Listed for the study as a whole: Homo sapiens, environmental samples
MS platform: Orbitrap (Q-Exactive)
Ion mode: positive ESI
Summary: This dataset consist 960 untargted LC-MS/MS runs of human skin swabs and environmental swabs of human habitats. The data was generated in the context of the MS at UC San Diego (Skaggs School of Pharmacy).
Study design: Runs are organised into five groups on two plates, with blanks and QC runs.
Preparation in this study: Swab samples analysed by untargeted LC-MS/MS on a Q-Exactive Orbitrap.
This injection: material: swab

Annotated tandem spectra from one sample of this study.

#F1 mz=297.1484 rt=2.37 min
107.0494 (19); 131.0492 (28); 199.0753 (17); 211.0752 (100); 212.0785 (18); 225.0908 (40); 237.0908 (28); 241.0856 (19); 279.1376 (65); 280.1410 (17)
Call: Composition C19H21O3+; not identified further. Confidence 1.00.
Annotated peaks: 107.0494 C7H7O+; 131.0492 C9H7O+; 199.0753 C13H11O2+; 211.0752 C14H11O2+; 225.0908 C15H13O2+; 237.0908 C16H13O2+; 241.0856 C15H13O3+; 279.1376 C19H19O2+

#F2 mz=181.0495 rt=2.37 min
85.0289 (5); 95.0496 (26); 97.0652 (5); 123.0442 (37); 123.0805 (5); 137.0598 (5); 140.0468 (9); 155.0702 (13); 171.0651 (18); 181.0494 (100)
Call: Composition C9H9O4+; not identified further. May be an in-source fragment. Confidence 1.00.
Annotated peaks: 85.0289 C4H5O2+; 95.0496 C6H7O+; 97.0652 C6H9O+; 123.0442 C7H7O2+; 137.0598 C8H9O2+; 140.0468 C7H8O3+•; 181.0494 precursor

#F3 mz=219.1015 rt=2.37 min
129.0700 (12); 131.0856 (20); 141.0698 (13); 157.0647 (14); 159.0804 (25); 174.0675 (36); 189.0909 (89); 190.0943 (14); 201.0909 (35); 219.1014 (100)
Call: Composition C13H15O3+; not identified further. May be an in-source fragment. Confidence 1.00.
Annotated peaks: 129.0700 C10H9+; 131.0856 C10H11+; 141.0698 C11H9+; 157.0647 C11H9O+; 159.0804 C11H11O+; 174.0675 C11H10O2+•; 189.0909 C12H13O2+; 201.0909 C13H13O2+; 219.1014 precursor

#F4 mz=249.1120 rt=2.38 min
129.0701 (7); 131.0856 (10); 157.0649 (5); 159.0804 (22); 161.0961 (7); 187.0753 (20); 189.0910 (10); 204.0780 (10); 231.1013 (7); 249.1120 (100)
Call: Composition C14H17O4+; not identified further. May be an in-source fragment. Confidence 1.00.
Annotated peaks: 129.0701 C10H9+; 131.0856 C10H11+; 157.0649 C11H9O+; 159.0804 C11H11O+; 161.0961 C11H13O+; 187.0753 C12H11O2+; 189.0910 C12H13O2+; 204.0780 C12H12O3+•; 231.1013 C14H15O3+; 249.1120 precursor

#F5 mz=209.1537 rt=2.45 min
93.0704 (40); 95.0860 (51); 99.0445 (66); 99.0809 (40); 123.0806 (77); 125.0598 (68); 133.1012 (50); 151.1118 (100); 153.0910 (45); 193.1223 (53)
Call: Composition C13H21O2+; not identified further. Confidence 1.00.
Annotated peaks: 93.0704 C7H9+; 95.0860 C7H11+; 99.0445 C5H7O2+; 99.0809 C6H11O+; 125.0598 C7H9O2+; 151.1118 C10H15O+; 153.0910 C9H13O2+; 193.1223 C12H17O2+

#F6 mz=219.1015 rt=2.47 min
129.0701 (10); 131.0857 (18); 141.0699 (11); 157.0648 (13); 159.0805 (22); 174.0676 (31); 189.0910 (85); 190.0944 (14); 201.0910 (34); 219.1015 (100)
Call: Composition C13H15O3+; not identified further. Confidence 1.00.
Annotated peaks: 129.0701 C10H9+; 131.0857 C10H11+; 141.0699 C11H9+; 157.0648 C11H9O+; 159.0805 C11H11O+; 174.0676 C11H10O2+•; 189.0910 C12H13O2+; 201.0910 C13H13O2+; 219.1015 precursor

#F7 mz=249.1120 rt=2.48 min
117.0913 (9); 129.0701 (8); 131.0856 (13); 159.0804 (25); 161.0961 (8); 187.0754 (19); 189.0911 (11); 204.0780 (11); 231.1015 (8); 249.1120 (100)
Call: Composition C14H17O4+; not identified further. Confidence 1.00.
Annotated peaks: 117.0913 C6H13O2+; 129.0701 C10H9+; 131.0856 C10H11+; 159.0804 C11H11O+; 161.0961 C11H13O+; 187.0754 C12H11O2+; 189.0911 C12H13O2+; 204.0780 C12H12O3+•; 231.1015 C14H15O3+; 249.1120 precursor

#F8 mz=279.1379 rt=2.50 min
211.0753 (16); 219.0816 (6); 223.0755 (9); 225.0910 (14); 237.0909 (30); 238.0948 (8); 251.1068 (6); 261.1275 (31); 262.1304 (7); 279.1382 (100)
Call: Composition C19H19O2+; not identified further. Confidence 1.00.
Annotated peaks: 211.0753 C14H11O2+; 219.0816 C16H11O+; 223.0755 C15H11O2+; 225.0910 C15H13O2+; 237.0909 C16H13O2+; 251.1068 C17H15O2+; 261.1275 C19H17O+; 279.1382 precursor

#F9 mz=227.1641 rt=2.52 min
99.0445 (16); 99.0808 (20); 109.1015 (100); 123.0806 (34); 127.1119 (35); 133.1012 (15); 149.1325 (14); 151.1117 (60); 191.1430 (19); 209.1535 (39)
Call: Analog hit: 7-methylidene-10-oxo-4-propan-2-ylundec-5-enoic acid | C=C(C=CC(CCC(=O)O)C(C)C)CCC(C)=O | [M+H]+ | delta -26.0157 | -C2H2. Likely C13H22O3, observed as [M+H]+. The formula is firmer than the structure.
Annotated peaks: 99.0445 C5H7O2+; 109.1015 C8H13+; 127.1119 C8H15O+; 149.1325 C11H17+; 151.1117 C10H15O+; 191.1430 C13H19O+; 209.1535 C13H21O2+

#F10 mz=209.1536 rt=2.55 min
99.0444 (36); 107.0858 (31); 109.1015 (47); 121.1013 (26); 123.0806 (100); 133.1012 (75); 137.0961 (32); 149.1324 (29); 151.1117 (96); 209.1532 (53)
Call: Composition C13H21O2+; not identified further. Confidence 1.00.
Annotated peaks: 99.0444 C5H7O2+; 107.0858 C8H11+; 109.1015 C8H13+; 121.1013 C9H13+; 137.0961 C9H13O+; 149.1324 C11H17+; 151.1117 C10H15O+; 209.1532 precursor

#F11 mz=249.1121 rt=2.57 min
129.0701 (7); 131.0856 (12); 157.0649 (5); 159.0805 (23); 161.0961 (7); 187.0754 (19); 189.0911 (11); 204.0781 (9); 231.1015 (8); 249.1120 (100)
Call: Composition C14H17O4+; not identified further. Confidence 1.00.
Annotated peaks: 129.0701 C10H9+; 131.0856 C10H11+; 157.0649 C11H9O+; 159.0805 C11H11O+; 161.0961 C11H13O+; 187.0754 C12H11O2+; 189.0911 C12H13O2+; 204.0781 C12H12O3+•; 231.1015 C14H15O3+; 249.1120 precursor

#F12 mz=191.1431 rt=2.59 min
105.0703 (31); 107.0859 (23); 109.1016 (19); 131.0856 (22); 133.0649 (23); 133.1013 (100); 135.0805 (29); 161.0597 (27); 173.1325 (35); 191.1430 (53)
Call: Composition C13H19O+; not identified further. Confidence 1.00.
Annotated peaks: 105.0703 C8H9+; 107.0859 C8H11+; 109.1016 C8H13+; 131.0856 C10H11+; 133.0649 C9H9O+; 173.1325 C13H17+; 191.1430 precursor

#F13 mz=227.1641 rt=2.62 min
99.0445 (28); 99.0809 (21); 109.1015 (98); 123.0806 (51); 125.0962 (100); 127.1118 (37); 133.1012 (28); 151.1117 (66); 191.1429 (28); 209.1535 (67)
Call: Composition C13H23O3+; not identified further. Confidence 1.00.
Annotated peaks: 99.0445 C5H7O2+; 99.0809 C6H11O+; 109.1015 C8H13+; 127.1118 C8H15O+; 151.1117 C10H15O+; 191.1429 C13H19O+; 209.1535 C13H21O2+

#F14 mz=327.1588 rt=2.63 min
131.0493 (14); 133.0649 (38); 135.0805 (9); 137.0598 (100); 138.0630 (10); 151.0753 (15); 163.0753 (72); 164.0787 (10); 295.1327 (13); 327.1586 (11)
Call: Composition C20H23O4+; not identified further. Confidence 1.00.
Annotated peaks: 131.0493 C9H7O+; 133.0649 C9H9O+; 137.0598 C8H9O2+; 151.0753 C9H11O2+; 163.0753 C10H11O2+; 295.1327 C19H19O3+; 327.1586 precursor

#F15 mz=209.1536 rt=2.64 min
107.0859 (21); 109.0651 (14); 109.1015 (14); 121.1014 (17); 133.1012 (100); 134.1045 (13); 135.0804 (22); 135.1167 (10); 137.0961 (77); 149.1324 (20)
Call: Composition C13H21O2+; not identified further. Confidence 1.00.
Annotated peaks: 107.0859 C8H11+; 109.0651 C7H9O+; 109.1015 C8H13+; 121.1014 C9H13+; 135.1167 C10H15+; 137.0961 C9H13O+; 149.1324 C11H17+

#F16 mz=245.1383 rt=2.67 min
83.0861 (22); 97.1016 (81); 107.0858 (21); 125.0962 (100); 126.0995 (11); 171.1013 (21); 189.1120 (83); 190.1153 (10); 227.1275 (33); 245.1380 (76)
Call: Composition C12H21O5+; not identified further. Confidence 0.99.
Annotated peaks: 83.0861 C6H11+; 97.1016 C7H13+; 107.0858 C8H11+; 171.1013 C9H15O3+; 189.1120 C9H17O4+; 227.1275 C12H19O4+; 245.1380 precursor

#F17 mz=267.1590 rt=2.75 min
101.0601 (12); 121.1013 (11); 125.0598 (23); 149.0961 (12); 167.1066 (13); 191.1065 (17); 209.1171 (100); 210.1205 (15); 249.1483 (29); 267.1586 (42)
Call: Composition C15H23O4+; not identified further. Confidence 1.00.
Annotated peaks: 101.0601 C5H9O2+; 121.1013 C9H13+; 125.0598 C7H9O2+; 149.0961 C10H13O+; 167.1066 C10H15O2+; 191.1065 C12H15O2+; 209.1171 C12H17O3+; 249.1483 C15H21O3+; 267.1586 precursor

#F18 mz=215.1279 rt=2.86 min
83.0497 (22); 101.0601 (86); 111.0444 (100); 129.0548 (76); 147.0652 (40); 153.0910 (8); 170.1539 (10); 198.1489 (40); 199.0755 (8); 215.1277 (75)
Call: Composition C11H19O4+; not identified further. Confidence 0.96.
Annotated peaks: 83.0497 C5H7O+; 101.0601 C5H9O2+; 111.0444 C6H7O2+; 129.0548 C6H9O3+; 147.0652 C6H11O4+; 153.0910 C9H13O2+; 215.1277 precursor

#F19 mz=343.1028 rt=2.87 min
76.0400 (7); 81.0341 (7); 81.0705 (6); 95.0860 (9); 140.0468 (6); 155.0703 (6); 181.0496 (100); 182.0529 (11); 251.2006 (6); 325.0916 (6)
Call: Composition C15H19O9+; not identified further. Confidence 0.93.
Annotated peaks: 81.0341 C5H5O+; 81.0705 C6H9+; 95.0860 C7H11+; 155.0703 C8H11O3+; 181.0496 C9H9O4+; 325.0916 C15H17O8+

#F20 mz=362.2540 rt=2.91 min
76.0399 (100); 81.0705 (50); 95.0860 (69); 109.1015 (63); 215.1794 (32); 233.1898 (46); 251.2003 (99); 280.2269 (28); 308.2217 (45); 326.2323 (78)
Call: C18H36NO6+; most likely C18H35NO6 as [M+H]+. No structure assigned. Confidence 0.98.
Ranked candidates for C18H35NO6 [M+H]+: O=C(O)CNC(=O)CCCCCCCC(O)C(O)CCCCCCO (in silico) 0.16; none of these 0.84
Annotated peaks: 76.0399 C2H6NO2+; 81.0705 C6H9+; 95.0860 C7H11+; 109.1015 C8H13+; 215.1794 C16H23+; 233.1898 C16H25O+; 251.2003 C16H27O2+; 280.2269 C17H30NO2+; 308.2217 C18H30NO3+; 326.2323 C18H32NO4+

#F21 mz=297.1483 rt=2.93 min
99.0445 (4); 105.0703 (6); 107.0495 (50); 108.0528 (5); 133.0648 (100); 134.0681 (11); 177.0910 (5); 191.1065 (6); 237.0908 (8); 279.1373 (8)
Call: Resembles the [M+H-H2O]+ spectrum of Enterolactone (O=C1OCC(Cc2cccc(O)c2)C1Cc1cccc(O)c1, m/z 281.1172); the precursor differs by +CH4. Ion formula C19H21O3+. The scaffold is a hypothesis.
Annotated peaks: 105.0703 C8H9+; 107.0495 C7H7O+; 133.0648 C9H9O+; 279.1373 C19H19O2+

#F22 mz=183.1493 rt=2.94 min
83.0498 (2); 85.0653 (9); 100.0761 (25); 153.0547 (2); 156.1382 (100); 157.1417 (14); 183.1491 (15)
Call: C10H19N2O+; most likely C10H18N2O as [M+H]+. No structure assigned. Confidence 0.99.
Annotated peaks: 85.0653 C5H9O+; 100.0761 C5H10NO+; 156.1382 C9H18NO+; 183.1491 precursor

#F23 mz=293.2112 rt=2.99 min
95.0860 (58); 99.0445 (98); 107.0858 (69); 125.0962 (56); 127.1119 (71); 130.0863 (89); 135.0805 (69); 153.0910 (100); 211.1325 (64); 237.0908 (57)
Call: C18H29O3+; most likely C18H28O3 as [M+H]+. No structure assigned. Confidence 0.92.
Annotated peaks: 95.0860 C7H11+; 99.0445 C5H7O2+; 107.0858 C8H11+; 127.1119 C8H15O+; 153.0910 C9H13O2+; 211.1325 C12H19O3+

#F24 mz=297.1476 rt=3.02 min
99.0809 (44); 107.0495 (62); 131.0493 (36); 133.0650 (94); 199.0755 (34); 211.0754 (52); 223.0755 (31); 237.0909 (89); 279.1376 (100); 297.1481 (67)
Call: C19H21O3+; most likely C19H20O3 as [M+H]+. No structure assigned. Confidence 0.95.
Annotated peaks: 99.0809 C6H11O+; 107.0495 C7H7O+; 131.0493 C9H7O+; 133.0650 C9H9O+; 199.0755 C13H11O2+; 211.0754 C14H11O2+; 223.0755 C15H11O2+; 237.0909 C16H13O2+; 279.1376 C19H19O2+; 297.1481 precursor

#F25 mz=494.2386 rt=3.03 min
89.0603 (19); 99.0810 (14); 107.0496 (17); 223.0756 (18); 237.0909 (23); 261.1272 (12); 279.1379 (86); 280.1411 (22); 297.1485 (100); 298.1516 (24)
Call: C25H36NO9+; most likely C25H32O9 as [M+NH4]+. No structure assigned. Confidence 0.98.
Annotated peaks: 89.0603 C4H9O2+; 99.0810 C6H11O+; 107.0496 C7H7O+; 223.0756 C15H11O2+; 237.0909 C16H13O2+; 261.1272 C19H17O+; 297.1485 C19H21O3+

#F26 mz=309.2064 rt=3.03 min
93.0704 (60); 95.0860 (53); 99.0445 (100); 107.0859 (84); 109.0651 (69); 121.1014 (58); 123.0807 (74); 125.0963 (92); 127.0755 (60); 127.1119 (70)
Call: Composition C18H29O4+; not identified further. Confidence 1.00.
Annotated peaks: 93.0704 C7H9+; 95.0860 C7H11+; 99.0445 C5H7O2+; 107.0859 C8H11+; 109.0651 C7H9O+; 121.1014 C9H13+; 127.0755 C7H11O2+; 127.1119 C8H15O+

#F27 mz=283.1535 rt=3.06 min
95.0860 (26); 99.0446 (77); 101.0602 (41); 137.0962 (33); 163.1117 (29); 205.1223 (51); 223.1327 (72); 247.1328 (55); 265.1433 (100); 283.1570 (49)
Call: Composition C15H23O5+; not identified further. Confidence 1.00.
Annotated peaks: 95.0860 C7H11+; 99.0446 C5H7O2+; 101.0602 C5H9O2+; 137.0962 C9H13O+; 163.1117 C11H15O+; 205.1223 C13H17O2+; 223.1327 C13H19O3+; 247.1328 C15H19O3+; 265.1433 C15H21O4+; 283.1570 precursor

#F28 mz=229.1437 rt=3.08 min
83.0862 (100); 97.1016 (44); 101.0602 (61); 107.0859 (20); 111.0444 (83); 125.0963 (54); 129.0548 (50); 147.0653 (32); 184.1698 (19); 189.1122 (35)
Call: C12H21O4+; most likely C12H20O4 as [M+H]+. No structure assigned. Confidence 0.83.
Ranked candidates for C12H20O4 [M+H]+: 1,8-dioxacyclotetradecane-2,7-dione, O=C1CCCCC(=O)OCCCCCCO1 0.10; 2-pentyl-1,3-dioxonane-4,9-dione, CCCCCC1OC(=O)CCCCC(=O)O1 0.07; none of these 0.83
Annotated peaks: 83.0862 C6H11+; 97.1016 C7H13+; 101.0602 C5H9O2+; 107.0859 C8H11+; 111.0444 C6H7O2+; 129.0548 C6H9O3+; 147.0653 C6H11O4+; 189.1122 C9H17O4+

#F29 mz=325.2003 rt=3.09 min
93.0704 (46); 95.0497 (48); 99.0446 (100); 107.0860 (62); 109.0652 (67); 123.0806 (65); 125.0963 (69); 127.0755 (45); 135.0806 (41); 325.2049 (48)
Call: Composition C18H29O5+; not identified further. Confidence 0.92.
Annotated peaks: 93.0704 C7H9+; 95.0497 C6H7O+; 99.0446 C5H7O2+; 107.0860 C8H11+; 109.0652 C7H9O+; 127.0755 C7H11O2+; 325.2049 precursor

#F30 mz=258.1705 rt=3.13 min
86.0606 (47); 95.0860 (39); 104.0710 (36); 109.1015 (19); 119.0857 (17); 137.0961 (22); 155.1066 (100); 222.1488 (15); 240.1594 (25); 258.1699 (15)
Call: C13H24NO4+; most likely C13H23NO4 as [M+H]+. No structure assigned. Confidence 0.89.
Annotated peaks: 86.0606 C4H8NO+; 95.0860 C7H11+; 104.0710 C4H10NO2+; 109.1015 C8H13+; 119.0857 C9H11+; 137.0961 C9H13O+; 155.1066 C9H15O2+; 222.1488 C13H20NO2+; 240.1594 C13H22NO3+; 258.1699 precursor
